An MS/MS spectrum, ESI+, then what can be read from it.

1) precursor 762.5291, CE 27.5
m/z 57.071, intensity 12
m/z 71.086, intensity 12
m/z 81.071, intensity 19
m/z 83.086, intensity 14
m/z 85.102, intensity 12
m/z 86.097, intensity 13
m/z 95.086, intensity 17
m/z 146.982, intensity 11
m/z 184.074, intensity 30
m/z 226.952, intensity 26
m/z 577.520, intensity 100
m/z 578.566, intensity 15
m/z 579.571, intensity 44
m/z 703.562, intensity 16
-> C40H77NO10P+; most likely C40H76NO10P as [M+H]+. No structure assigned. Class: Glycerophospholipids. (p = 0.95). Elutes at 584 s.
Assigned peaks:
  57.071: C4H9+
  71.086: C5H11+
  81.071: C6H9+
  83.086: C6H11+
  85.102: C6H13+
  86.097: C5H12N+
  95.086: C7H11+
  184.074: C5H15NO4P+
  577.520: C37H69O4+

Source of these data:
Species: Homo sapiens
MS platform: Thermo Q Exactive Orbitrap
Treatment: adipogenic differentiation cocktail
Method: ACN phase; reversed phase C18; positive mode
Time: day 19
Material: Adipocyte spheroids
Strain: TERT-hWA
Extract: ACN phase
Data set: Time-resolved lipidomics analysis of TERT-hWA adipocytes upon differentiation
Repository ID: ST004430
